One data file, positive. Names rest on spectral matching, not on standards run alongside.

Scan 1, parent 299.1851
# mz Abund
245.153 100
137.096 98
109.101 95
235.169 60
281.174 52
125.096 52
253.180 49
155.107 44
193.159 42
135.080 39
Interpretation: The ion is C16H27O5+. RT 7.2 min.
Peak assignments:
  m/z 109.101 C8H13+
  m/z 125.096 C8H13O+
  m/z 135.080 C9H11O+
  m/z 155.107 C9H15O2+
  m/z 193.159 C13H21O+
  m/z 235.169 C15H23O2+
  m/z 245.153 C16H21O2+
  m/z 253.180 C15H25O3+
  m/z 281.174 C16H25O4+

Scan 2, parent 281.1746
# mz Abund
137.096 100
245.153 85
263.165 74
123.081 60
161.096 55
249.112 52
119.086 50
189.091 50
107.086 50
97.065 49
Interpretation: The ion is C16H25O4+. Possibly an in-source product of scan 1. RT 7.2 min.
Peak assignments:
  m/z 97.065 C6H9O+
  m/z 107.086 C8H11+
  m/z 119.086 C9H11+
  m/z 161.096 C11H13O+
  m/z 245.153 C16H21O2+
  m/z 263.165 C16H23O3+

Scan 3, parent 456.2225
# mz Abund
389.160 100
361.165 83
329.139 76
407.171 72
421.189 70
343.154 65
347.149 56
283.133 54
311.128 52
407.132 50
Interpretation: Ion C22H34NO9+, likely [M+NH4]+ of C22H30O9; structure open. RT 7.2 min.
Peak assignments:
  m/z 311.128 C19H19O4+
  m/z 329.139 C19H21O5+
  m/z 343.154 C20H23O5+
  m/z 347.149 C19H23O6+
  m/z 361.165 C20H25O6+
  m/z 389.160 C21H25O7+
  m/z 407.171 C21H27O8+

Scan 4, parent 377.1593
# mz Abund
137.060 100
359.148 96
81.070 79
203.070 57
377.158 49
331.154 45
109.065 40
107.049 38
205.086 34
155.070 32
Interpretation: The ion is C20H25O7+. RT 7.3 min.
Peak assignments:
  m/z 81.070 C6H9+
  m/z 107.049 C7H7O+
  m/z 109.065 C7H9O+
  m/z 137.060 C8H9O2+
  m/z 155.070 C8H11O3+
  m/z 203.070 C12H11O3+
  m/z 205.086 C12H13O3+
  m/z 331.154 C19H23O5+
  m/z 359.148 C20H23O6+
  m/z 377.158 C20H25O7+ (precursor)

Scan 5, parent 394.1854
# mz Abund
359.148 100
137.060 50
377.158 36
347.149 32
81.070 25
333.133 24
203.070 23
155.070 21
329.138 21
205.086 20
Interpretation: Ion C20H28NO7+, likely [M+NH4]+ of C20H24O7; structure open. RT 7.3 min.
Peak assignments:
  m/z 81.070 C6H9+
  m/z 137.060 C8H9O2+
  m/z 155.070 C8H11O3+
  m/z 203.070 C12H11O3+
  m/z 205.086 C12H13O3+
  m/z 329.138 C19H21O5+
  m/z 333.133 C18H21O6+
  m/z 347.149 C19H23O6+
  m/z 359.148 C20H23O6+

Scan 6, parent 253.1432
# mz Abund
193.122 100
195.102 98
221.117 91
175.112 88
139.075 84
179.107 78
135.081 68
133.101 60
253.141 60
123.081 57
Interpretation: No annotation. RT 7.4 min.

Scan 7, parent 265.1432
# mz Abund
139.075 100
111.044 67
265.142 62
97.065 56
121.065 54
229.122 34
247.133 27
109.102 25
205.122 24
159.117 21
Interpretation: The ion is C15H21O4+. RT 7.4 min.
Peak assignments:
  m/z 97.065 C6H9O+
  m/z 109.102 C8H13+
  m/z 111.044 C6H7O2+
  m/z 121.065 C8H9O+
  m/z 139.075 C8H11O2+
  m/z 159.117 C12H15+
  m/z 205.122 C13H17O2+
  m/z 229.122 C15H17O2+
  m/z 247.133 C15H19O3+
  m/z 265.142 C15H21O4+ (precursor)

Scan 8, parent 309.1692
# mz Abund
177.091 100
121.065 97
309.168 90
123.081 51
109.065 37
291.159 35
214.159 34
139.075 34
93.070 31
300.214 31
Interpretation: Ion formula probably C17H25O5+. RT 7.4 min.
Peak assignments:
  m/z 93.070 C7H9+
  m/z 109.065 C7H9O+
  m/z 121.065 C8H9O+
  m/z 139.075 C8H11O2+
  m/z 177.091 C11H13O2+
  m/z 291.159 C17H23O4+
  m/z 309.168 C17H25O5+ (precursor)

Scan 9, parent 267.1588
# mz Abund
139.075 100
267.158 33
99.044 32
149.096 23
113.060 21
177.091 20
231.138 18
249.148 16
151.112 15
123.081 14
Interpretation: The ion is C15H23O4+. RT 7.5 min.
Peak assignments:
  m/z 99.044 C5H7O2+
  m/z 113.060 C6H9O2+
  m/z 139.075 C8H11O2+
  m/z 149.096 C10H13O+
  m/z 151.112 C10H15O+
  m/z 177.091 C11H13O2+
  m/z 231.138 C15H19O2+
  m/z 249.148 C15H21O3+
  m/z 267.158 C15H23O4+ (precursor)

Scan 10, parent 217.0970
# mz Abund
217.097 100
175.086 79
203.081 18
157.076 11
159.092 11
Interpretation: Ion C12H13N2O2+, likely [M+H]+ of C12H12N2O2; structure open. Class: Diazanaphthalenes. RT 7.5 min.
Peak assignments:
  m/z 157.076 C10H9N2+
  m/z 159.092 C10H11N2+
  m/z 175.086 C10H11N2O+
  m/z 203.081 C11H11N2O2+
  m/z 217.097 C12H13N2O2+ (precursor)

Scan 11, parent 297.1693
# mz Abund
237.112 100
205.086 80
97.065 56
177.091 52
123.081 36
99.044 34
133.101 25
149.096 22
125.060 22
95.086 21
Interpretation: The ion is C16H25O5+. RT 7.5 min.
Peak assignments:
  m/z 95.086 C7H11+
  m/z 97.065 C6H9O+
  m/z 99.044 C5H7O2+
  m/z 125.060 C7H9O2+
  m/z 149.096 C10H13O+
  m/z 177.091 C11H13O2+
  m/z 237.112 C13H17O4+

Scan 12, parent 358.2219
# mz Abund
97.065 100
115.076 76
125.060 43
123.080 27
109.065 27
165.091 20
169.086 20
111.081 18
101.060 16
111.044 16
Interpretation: The ion is C18H32NO6+. RT 7.5 min.
Peak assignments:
  m/z 97.065 C6H9O+
  m/z 101.060 C5H9O2+
  m/z 109.065 C7H9O+
  m/z 111.044 C6H7O2+
  m/z 111.081 C7H11O+
  m/z 115.076 C6H11O2+
  m/z 125.060 C7H9O2+
  m/z 165.091 C10H13O2+
  m/z 169.086 C9H13O3+

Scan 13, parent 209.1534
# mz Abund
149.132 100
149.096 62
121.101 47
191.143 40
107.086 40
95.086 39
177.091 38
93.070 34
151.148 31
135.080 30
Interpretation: The ion is C13H21O2+. RT 7.5 min.
Peak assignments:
  m/z 93.070 C7H9+
  m/z 95.086 C7H11+
  m/z 107.086 C8H11+
  m/z 135.080 C9H11O+
  m/z 149.096 C10H13O+
  m/z 149.132 C11H17+
  m/z 151.148 C11H19+
  m/z 191.143 C13H19O+

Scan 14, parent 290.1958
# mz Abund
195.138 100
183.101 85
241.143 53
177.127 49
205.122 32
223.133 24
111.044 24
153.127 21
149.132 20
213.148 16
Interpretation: Ion C14H28NO5+, likely [M+NH4]+ of C14H24O5; structure open. RT 7.5 min.
Peak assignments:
  m/z 111.044 C6H7O2+
  m/z 149.132 C11H17+
  m/z 153.127 C10H17O+
  m/z 177.127 C12H17O+
  m/z 195.138 C12H19O2+
  m/z 205.122 C13H17O2+
  m/z 213.148 C12H21O3+
  m/z 223.133 C13H19O3+
  m/z 241.143 C13H21O4+

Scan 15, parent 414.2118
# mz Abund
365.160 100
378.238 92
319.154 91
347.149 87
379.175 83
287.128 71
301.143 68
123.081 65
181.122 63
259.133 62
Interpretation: Ion C20H32NO8+, likely [M+NH4]+ of C20H28O8; structure open. RT 7.5 min.
Peak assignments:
  m/z 181.122 C11H17O2+
  m/z 287.128 C17H19O4+
  m/z 301.143 C18H21O4+
  m/z 319.154 C18H23O5+
  m/z 347.149 C19H23O6+
  m/z 365.160 C19H25O7+
  m/z 379.175 C20H27O7+

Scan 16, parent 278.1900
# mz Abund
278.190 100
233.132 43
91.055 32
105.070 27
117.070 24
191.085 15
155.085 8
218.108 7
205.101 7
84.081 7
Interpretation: The ion is C20H24N+. Class: Dibenzocycloheptenes. RT 7.5 min.
Peak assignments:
  m/z 84.081 C5H10N+
  m/z 91.055 C7H7+
  m/z 105.070 C8H9+
  m/z 117.070 C9H9+
  m/z 155.085 C12H11+
  m/z 191.085 C15H11+
  m/z 205.101 C16H13+
  m/z 233.132 C18H17+
  m/z 278.190 C20H24N+ (precursor)

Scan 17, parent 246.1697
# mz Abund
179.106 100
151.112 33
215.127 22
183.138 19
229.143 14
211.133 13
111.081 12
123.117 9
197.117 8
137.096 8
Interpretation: The ion is C12H24NO4+. RT 7.5 min.
Peak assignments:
  m/z 111.081 C7H11O+
  m/z 123.117 C9H15+
  m/z 151.112 C10H15O+
  m/z 179.106 C11H15O2+
  m/z 183.138 C11H19O2+
  m/z 197.117 C11H17O3+
  m/z 211.133 C12H19O3+
  m/z 215.127 C11H19O4+
  m/z 229.143 C12H21O4+

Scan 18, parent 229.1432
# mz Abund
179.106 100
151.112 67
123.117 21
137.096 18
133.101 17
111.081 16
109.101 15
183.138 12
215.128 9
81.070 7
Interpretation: The ion is C12H21O4+. RT 7.5 min.
Peak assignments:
  m/z 81.070 C6H9+
  m/z 109.101 C8H13+
  m/z 111.081 C7H11O+
  m/z 123.117 C9H15+
  m/z 151.112 C10H15O+
  m/z 179.106 C11H15O2+
  m/z 183.138 C11H19O2+
  m/z 215.128 C11H19O4+

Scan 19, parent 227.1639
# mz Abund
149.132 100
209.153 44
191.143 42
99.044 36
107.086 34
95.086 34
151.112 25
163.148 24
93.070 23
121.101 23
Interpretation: The ion is C13H23O3+. RT 7.5 min.
Peak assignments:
  m/z 93.070 C7H9+
  m/z 95.086 C7H11+
  m/z 99.044 C5H7O2+
  m/z 107.086 C8H11+
  m/z 149.132 C11H17+
  m/z 151.112 C10H15O+
  m/z 163.148 C12H19+
  m/z 191.143 C13H19O+
  m/z 209.153 C13H21O2+

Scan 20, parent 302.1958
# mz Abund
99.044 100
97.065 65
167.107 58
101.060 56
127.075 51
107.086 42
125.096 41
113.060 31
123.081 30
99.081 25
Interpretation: The ion is C15H28NO5+. RT 7.5 min.
Peak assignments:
  m/z 97.065 C6H9O+
  m/z 99.044 C5H7O2+
  m/z 99.081 C6H11O+
  m/z 101.060 C5H9O2+
  m/z 107.086 C8H11+
  m/z 113.060 C6H9O2+
  m/z 125.096 C8H13O+
  m/z 127.075 C7H11O2+
  m/z 167.107 C10H15O2+

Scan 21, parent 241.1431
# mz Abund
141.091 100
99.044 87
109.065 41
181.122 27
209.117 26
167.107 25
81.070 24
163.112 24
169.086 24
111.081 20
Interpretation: The ion is C13H21O4+. RT 7.6 min.
Peak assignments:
  m/z 81.070 C6H9+
  m/z 99.044 C5H7O2+
  m/z 109.065 C7H9O+
  m/z 111.081 C7H11O+
  m/z 141.091 C8H13O2+
  m/z 163.112 C11H15O+
  m/z 167.107 C10H15O2+
  m/z 169.086 C9H13O3+
  m/z 181.122 C11H17O2+
  m/z 209.117 C12H17O3+

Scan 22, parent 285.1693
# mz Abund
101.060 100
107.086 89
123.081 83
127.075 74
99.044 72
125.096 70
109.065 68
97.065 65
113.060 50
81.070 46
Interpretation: Ion C15H25O5+, likely [M+H]+ of C15H24O5; structure open. RT 7.6 min.
Peak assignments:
  m/z 81.070 C6H9+
  m/z 97.065 C6H9O+
  m/z 99.044 C5H7O2+
  m/z 101.060 C5H9O2+
  m/z 107.086 C8H11+
  m/z 109.065 C7H9O+
  m/z 113.060 C6H9O2+
  m/z 125.096 C8H13O+
  m/z 127.075 C7H11O2+

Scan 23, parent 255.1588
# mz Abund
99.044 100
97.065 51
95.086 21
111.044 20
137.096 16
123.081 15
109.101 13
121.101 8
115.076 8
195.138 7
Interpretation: The ion is C14H23O4+. RT 7.6 min.
Peak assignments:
  m/z 95.086 C7H11+
  m/z 97.065 C6H9O+
  m/z 99.044 C5H7O2+
  m/z 109.101 C8H13+
  m/z 111.044 C6H7O2+
  m/z 115.076 C6H11O2+
  m/z 195.138 C12H19O2+

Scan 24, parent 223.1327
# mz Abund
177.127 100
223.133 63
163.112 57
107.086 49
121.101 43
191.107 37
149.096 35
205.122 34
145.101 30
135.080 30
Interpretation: The ion is C13H19O3+. RT 7.6 min.
Peak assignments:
  m/z 107.086 C8H11+
  m/z 135.080 C9H11O+
  m/z 145.101 C11H13+
  m/z 149.096 C10H13O+
  m/z 163.112 C11H15O+
  m/z 177.127 C12H17O+
  m/z 191.107 C12H15O2+
  m/z 205.122 C13H17O2+
  m/z 223.133 C13H19O3+ (precursor)

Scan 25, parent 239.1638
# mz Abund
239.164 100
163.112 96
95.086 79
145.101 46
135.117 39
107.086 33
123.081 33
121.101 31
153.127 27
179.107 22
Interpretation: The ion is C14H23O3+. RT 7.6 min.
Peak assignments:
  m/z 95.086 C7H11+
  m/z 107.086 C8H11+
  m/z 135.117 C10H15+
  m/z 145.101 C11H13+
  m/z 153.127 C10H17O+
  m/z 163.112 C11H15O+
  m/z 179.107 C11H15O2+
  m/z 239.164 C14H23O3+ (precursor)

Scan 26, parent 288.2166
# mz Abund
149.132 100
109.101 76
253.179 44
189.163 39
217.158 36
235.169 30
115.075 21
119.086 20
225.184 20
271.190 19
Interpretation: The ion is C15H30NO4+. RT 7.7 min.
Peak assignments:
  m/z 109.101 C8H13+
  m/z 115.075 C6H11O2+
  m/z 119.086 C9H11+
  m/z 149.132 C11H17+
  m/z 189.163 C14H21+
  m/z 217.158 C15H21O+
  m/z 225.184 C14H25O2+
  m/z 235.169 C15H23O2+
  m/z 253.179 C15H25O3+
  m/z 271.190 C15H27O4+

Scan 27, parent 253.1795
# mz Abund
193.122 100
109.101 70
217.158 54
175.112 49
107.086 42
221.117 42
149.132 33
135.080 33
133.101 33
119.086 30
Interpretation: The ion is C15H25O3+. RT 7.7 min.
Peak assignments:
  m/z 107.086 C8H11+
  m/z 109.101 C8H13+
  m/z 119.086 C9H11+
  m/z 135.080 C9H11O+
  m/z 149.132 C11H17+
  m/z 175.112 C12H15O+
  m/z 193.122 C12H17O2+
  m/z 217.158 C15H21O+

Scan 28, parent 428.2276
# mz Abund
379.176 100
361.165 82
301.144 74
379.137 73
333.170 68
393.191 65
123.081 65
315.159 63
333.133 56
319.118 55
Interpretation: Ion C21H34NO8+, likely [M+NH4]+ of C21H30O8; structure open. RT 7.7 min.
Peak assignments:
  m/z 301.144 C18H21O4+
  m/z 315.159 C19H23O4+
  m/z 333.133 C18H21O6+
  m/z 333.170 C19H25O5+
  m/z 361.165 C20H25O6+
  m/z 379.176 C20H27O7+
  m/z 393.191 C21H29O7+

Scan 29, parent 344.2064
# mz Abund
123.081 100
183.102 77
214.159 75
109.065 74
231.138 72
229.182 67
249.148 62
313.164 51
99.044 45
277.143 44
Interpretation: The ion is C17H30NO6+. RT 7.7 min.
Peak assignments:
  m/z 99.044 C5H7O2+
  m/z 109.065 C7H9O+
  m/z 183.102 C10H15O3+
  m/z 214.159 C15H20N+
  m/z 229.182 C16H23N+•
  m/z 231.138 C15H19O2+
  m/z 249.148 C15H21O3+
  m/z 277.143 C16H21O4+
  m/z 313.164 C16H25O6+

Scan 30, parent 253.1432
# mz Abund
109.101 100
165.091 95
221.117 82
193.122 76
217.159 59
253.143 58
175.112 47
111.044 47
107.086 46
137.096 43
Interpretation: The ion is C14H21O4+. RT 7.7 min.
Peak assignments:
  m/z 107.086 C8H11+
  m/z 109.101 C8H13+
  m/z 111.044 C6H7O2+
  m/z 165.091 C10H13O2+
  m/z 175.112 C12H15O+
  m/z 193.122 C12H17O2+
  m/z 221.117 C13H17O3+
  m/z 253.143 C14H21O4+ (precursor)

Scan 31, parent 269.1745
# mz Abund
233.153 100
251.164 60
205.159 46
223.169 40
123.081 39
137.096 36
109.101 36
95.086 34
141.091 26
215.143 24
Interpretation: The ion is C15H25O4+. RT 7.7 min.
Peak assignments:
  m/z 95.086 C7H11+
  m/z 109.101 C8H13+
  m/z 141.091 C8H13O2+
  m/z 205.159 C14H21O+
  m/z 215.143 C15H19O+
  m/z 223.169 C14H23O2+
  m/z 233.153 C15H21O2+
  m/z 251.164 C15H23O3+

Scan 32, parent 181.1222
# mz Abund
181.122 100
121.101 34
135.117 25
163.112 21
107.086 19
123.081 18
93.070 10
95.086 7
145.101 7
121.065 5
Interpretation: Tentative: Dihydroactinidiolide (C11H16O2, [M+H]+), CC1(C)CCCC2(C)OC(=O)C=C12, or a close isomer. Belongs to Organoheterocyclic compounds / Benzofurans. RT 7.8 min.
Peak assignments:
  m/z 93.070 C7H9+
  m/z 95.086 C7H11+
  m/z 107.086 C8H11+
  m/z 121.065 C8H9O+
  m/z 135.117 C10H15+
  m/z 145.101 C11H13+
  m/z 163.112 C11H15O+
  m/z 181.122 C11H17O2+ (precursor)

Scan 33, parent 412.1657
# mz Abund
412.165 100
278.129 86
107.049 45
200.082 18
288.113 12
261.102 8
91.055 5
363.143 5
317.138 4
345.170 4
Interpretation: Level 3: C25H21N3O3 | [M+H]+ | Coelenteramide or isomer | OC(Cc1ccc(O)cc1)=Nc1ncc(-c2ccc(O)cc2)nc1Cc1ccccc1. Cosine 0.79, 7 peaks. RT 7.9 min.
Peak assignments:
  m/z 91.055 C7H7+
  m/z 107.049 C7H7O+
  m/z 200.082 C11H10N3O+
  m/z 261.102 C17H13N2O+
  m/z 278.129 C17H16N3O+
  m/z 288.113 C18H14N3O+
  m/z 412.165 C25H22N3O3+ (precursor)

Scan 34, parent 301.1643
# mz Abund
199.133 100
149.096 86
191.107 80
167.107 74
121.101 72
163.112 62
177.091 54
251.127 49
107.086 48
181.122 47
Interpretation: The ion is C15H25O6+. RT 8.0 min.
Peak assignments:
  m/z 107.086 C8H11+
  m/z 149.096 C10H13O+
  m/z 163.112 C11H15O+
  m/z 167.107 C10H15O2+
  m/z 181.122 C11H17O2+
  m/z 191.107 C12H15O2+
  m/z 199.133 C11H19O3+
  m/z 251.127 C14H19O4+

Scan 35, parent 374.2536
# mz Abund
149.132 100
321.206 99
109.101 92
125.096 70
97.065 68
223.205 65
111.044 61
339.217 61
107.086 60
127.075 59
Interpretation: The ion is C19H36NO6+. RT 8.0 min.
Peak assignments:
  m/z 97.065 C6H9O+
  m/z 107.086 C8H11+
  m/z 109.101 C8H13+
  m/z 111.044 C6H7O2+
  m/z 125.096 C8H13O+
  m/z 127.075 C7H11O2+
  m/z 149.132 C11H17+
  m/z 223.205 C15H27O+
  m/z 321.206 C19H29O4+
  m/z 339.217 C19H31O5+

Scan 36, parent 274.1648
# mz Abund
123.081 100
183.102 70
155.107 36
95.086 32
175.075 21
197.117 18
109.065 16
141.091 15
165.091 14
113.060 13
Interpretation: The ion is C13H24NO5+. RT 8.0 min.
Peak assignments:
  m/z 95.086 C7H11+
  m/z 109.065 C7H9O+
  m/z 113.060 C6H9O2+
  m/z 141.091 C8H13O2+
  m/z 155.107 C9H15O2+
  m/z 165.091 C10H13O2+
  m/z 175.075 C11H11O2+
  m/z 183.102 C10H15O3+
  m/z 197.117 C11H17O3+

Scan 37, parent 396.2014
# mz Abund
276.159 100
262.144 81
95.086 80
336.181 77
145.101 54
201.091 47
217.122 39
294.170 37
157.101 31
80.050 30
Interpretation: The ion is C20H30NO7+. Class: Carboxylic acids and derivatives. RT 8.0 min.
Peak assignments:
  m/z 80.050 C5H6N+
  m/z 95.086 C7H11+
  m/z 145.101 C11H13+
  m/z 157.101 C12H13+
  m/z 201.091 C13H13O2+
  m/z 217.122 C14H17O2+
  m/z 262.144 C15H20NO3+
  m/z 276.159 C16H22NO3+
  m/z 294.170 C16H24NO4+
  m/z 336.181 C18H26NO5+

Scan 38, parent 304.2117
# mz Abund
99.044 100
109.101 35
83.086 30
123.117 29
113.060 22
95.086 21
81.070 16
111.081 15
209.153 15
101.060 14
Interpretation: Ion C15H30NO5+, likely [M+NH4]+ of C15H26O5; structure open. RT 8.1 min.
Peak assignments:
  m/z 81.070 C6H9+
  m/z 83.086 C6H11+
  m/z 95.086 C7H11+
  m/z 99.044 C5H7O2+
  m/z 101.060 C5H9O2+
  m/z 109.101 C8H13+
  m/z 111.081 C7H11O+
  m/z 113.060 C6H9O2+
  m/z 123.117 C9H15+
  m/z 209.153 C13H21O2+

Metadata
Source given for the study: environmental samples
Instrument: Q Exactive
Extract: solid-phase extraction, PPL cartridge
Material: seawater dissolved organic matter
Setting: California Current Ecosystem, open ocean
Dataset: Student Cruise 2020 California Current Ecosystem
